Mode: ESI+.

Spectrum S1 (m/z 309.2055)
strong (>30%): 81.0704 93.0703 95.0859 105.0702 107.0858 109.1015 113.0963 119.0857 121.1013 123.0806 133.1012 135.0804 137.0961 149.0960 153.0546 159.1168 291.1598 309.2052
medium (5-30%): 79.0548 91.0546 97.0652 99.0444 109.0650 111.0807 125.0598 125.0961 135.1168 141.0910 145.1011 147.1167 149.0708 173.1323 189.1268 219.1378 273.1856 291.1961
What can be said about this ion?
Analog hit: FA 18:3;O2 | [M+H-H2O]+ | delta +15.9949 | +O. That gives C18H29O4+. The formula is firmer than the structure. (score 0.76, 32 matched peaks). It comes off at 578 s.
Annotated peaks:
  79.0548 = C6H7+
  81.0704 = C6H9+
  91.0546 = C7H7+
  93.0703 = C7H9+
  95.0859 = C7H11+
  97.0652 = C6H9O+
  99.0444 = C5H7O2+
  105.0702 = C8H9+
  107.0858 = C8H11+
  109.0650 = C7H9O+
  109.1015 = C8H13+
  111.0807 = C7H11O+
  113.0963 = C7H13O+
  119.0857 = C9H11+
  121.1013 = C9H13+
  123.0806 = C8H11O+
  125.0598 = C7H9O2+
  125.0961 = C8H13O+
  133.1012 = C10H13+
  135.0804 = C9H11O+
  135.1168 = C10H15+
  137.0961 = C9H13O+
  141.0910 = C8H13O2+
  145.1011 = C11H13+
  147.1167 = C11H15+
  149.0960 = C10H13O+
  159.1168 = C12H15+
  291.1961 = C18H27O3+ (loss of H2O)
  309.2052 = C18H29O4+ (precursor)

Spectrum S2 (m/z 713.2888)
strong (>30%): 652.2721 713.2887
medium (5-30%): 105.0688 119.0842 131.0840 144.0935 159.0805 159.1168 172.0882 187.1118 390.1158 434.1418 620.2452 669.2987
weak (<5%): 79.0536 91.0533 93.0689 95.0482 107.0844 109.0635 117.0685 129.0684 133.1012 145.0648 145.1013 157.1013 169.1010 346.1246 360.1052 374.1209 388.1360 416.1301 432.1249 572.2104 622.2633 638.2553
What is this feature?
Not annotated. It comes off at 579 s.

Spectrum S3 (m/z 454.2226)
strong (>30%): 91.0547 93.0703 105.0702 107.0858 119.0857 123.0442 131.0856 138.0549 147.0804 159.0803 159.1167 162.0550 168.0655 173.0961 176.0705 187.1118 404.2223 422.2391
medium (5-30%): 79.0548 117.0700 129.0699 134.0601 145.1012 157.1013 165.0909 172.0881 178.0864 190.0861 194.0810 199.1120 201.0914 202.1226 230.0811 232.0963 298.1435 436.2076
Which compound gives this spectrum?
Ion formula C26H32NO6+; adduct and structure open. It comes off at 578 s.
Annotated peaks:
  79.0548 = C6H7+
  91.0547 = C7H7+
  93.0703 = C7H9+
  105.0702 = C8H9+
  107.0858 = C8H11+
  117.0700 = C9H9+
  119.0857 = C9H11+
  123.0442 = C7H7O2+
  129.0699 = C10H9+
  131.0856 = C10H11+
  134.0601 = C8H8NO+
  138.0549 = C7H8NO2+
  145.1012 = C11H13+
  147.0804 = C10H11O+
  157.1013 = C12H13+
  159.0803 = C11H11O+
  159.1167 = C12H15+
  162.0550 = C9H8NO2+
  165.0909 = C10H13O2+
  168.0655 = C8H10NO3+
  172.0881 = C12H12O+•
  173.0961 = C12H13O+
  176.0705 = C10H10NO2+
  178.0864 = C10H12NO2+
  187.1118 = C13H15O+
  190.0861 = C11H12NO2+
  194.0810 = C10H12NO3+
  199.1120 = C14H15O+
  201.0914 = C13H13O2+
  202.1226 = C13H16NO+
  230.0811 = C13H12NO3+
  232.0963 = C13H14NO3+
  298.1435 = C18H20NO3+

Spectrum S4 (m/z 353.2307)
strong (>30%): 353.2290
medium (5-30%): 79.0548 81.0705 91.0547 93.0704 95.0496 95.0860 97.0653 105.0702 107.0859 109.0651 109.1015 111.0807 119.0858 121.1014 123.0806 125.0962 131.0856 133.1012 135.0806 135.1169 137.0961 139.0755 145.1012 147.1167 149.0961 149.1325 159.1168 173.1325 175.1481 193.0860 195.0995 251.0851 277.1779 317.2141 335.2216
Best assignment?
Not annotated. It comes off at 582 s.

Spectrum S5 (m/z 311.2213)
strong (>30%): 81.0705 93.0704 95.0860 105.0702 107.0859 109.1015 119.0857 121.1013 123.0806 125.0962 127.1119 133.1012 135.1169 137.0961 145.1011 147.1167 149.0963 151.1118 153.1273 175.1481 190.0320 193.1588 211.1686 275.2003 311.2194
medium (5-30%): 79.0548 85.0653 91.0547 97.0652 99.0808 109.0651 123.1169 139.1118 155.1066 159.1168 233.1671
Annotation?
Ion formula C18H31O4+; adduct and structure open. It comes off at 580 s.
Annotated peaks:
  79.0548 = C6H7+
  81.0705 = C6H9+
  85.0653 = C5H9O+
  91.0547 = C7H7+
  93.0704 = C7H9+
  95.0860 = C7H11+
  97.0652 = C6H9O+
  99.0808 = C6H11O+
  105.0702 = C8H9+
  107.0859 = C8H11+
  109.0651 = C7H9O+
  109.1015 = C8H13+
  119.0857 = C9H11+
  121.1013 = C9H13+
  123.0806 = C8H11O+
  123.1169 = C9H15+
  125.0962 = C8H13O+
  127.1119 = C8H15O+
  133.1012 = C10H13+
  135.1169 = C10H15+
  137.0961 = C9H13O+
  139.1118 = C9H15O+
  145.1011 = C11H13+
  147.1167 = C11H15+
  149.0963 = C10H13O+
  151.1118 = C10H15O+
  153.1273 = C10H17O+
  155.1066 = C9H15O2+
  159.1168 = C12H15+
  175.1481 = C13H19+
  193.1588 = C13H21O+
  275.2003 = C18H27O2+ (loss of 2 H2O)
  311.2194 = C18H31O4+ (precursor)

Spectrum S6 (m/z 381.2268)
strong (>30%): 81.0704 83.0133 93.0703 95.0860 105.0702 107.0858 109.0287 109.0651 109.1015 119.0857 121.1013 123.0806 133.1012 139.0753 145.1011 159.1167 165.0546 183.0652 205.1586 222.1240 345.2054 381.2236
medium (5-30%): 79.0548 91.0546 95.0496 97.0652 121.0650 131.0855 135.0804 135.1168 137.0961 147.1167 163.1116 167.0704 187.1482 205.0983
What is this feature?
Unassigned. It comes off at 579 s.

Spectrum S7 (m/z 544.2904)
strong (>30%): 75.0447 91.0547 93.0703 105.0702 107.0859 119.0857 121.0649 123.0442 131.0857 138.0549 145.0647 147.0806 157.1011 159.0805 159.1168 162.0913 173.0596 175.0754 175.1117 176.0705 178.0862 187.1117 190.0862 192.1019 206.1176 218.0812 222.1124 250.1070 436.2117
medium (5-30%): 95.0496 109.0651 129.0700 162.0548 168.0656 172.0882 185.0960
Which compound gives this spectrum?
Ion formula C30H42NO8+; adduct and structure open. It comes off at 578 s.
Annotated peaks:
  75.0447 = C3H7O2+
  91.0547 = C7H7+
  93.0703 = C7H9+
  95.0496 = C6H7O+
  105.0702 = C8H9+
  107.0859 = C8H11+
  109.0651 = C7H9O+
  119.0857 = C9H11+
  121.0649 = C8H9O+
  123.0442 = C7H7O2+
  129.0700 = C10H9+
  131.0857 = C10H11+
  138.0549 = C7H8NO2+
  145.0647 = C10H9O+
  147.0806 = C10H11O+
  157.1011 = C12H13+
  159.0805 = C11H11O+
  159.1168 = C12H15+
  162.0548 = C9H8NO2+
  162.0913 = C10H12NO+
  168.0656 = C8H10NO3+
  172.0882 = C12H12O+•
  173.0596 = C11H9O2+
  175.0754 = C11H11O2+
  175.1117 = C12H15O+
  176.0705 = C10H10NO2+
  178.0862 = C10H12NO2+
  185.0960 = C13H13O+
  187.1117 = C13H15O+
  190.0862 = C11H12NO2+
  192.1019 = C11H14NO2+
  206.1176 = C12H16NO2+
  218.0812 = C12H12NO3+
  222.1124 = C12H16NO3+
  250.1070 = C13H16NO4+

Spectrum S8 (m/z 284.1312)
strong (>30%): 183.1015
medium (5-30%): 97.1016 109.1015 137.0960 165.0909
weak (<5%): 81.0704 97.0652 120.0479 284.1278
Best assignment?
Formula only (level 4): ion C14H22NO3S+; adduct uncertain. It comes off at 584 s.
Annotated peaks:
  97.1016 = C7H13+
  109.1015 = C8H13+
  120.0479 = C4H10NOS+
  137.0960 = C9H13O+
  165.0909 = C10H13O2+
  183.1015 = C10H15O3+

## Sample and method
Source given for the study: Streptomyces
Mass spectrometer: Q Exactive
Genotype: wild type
Medium: MYM
Extract: methanol
Dataset: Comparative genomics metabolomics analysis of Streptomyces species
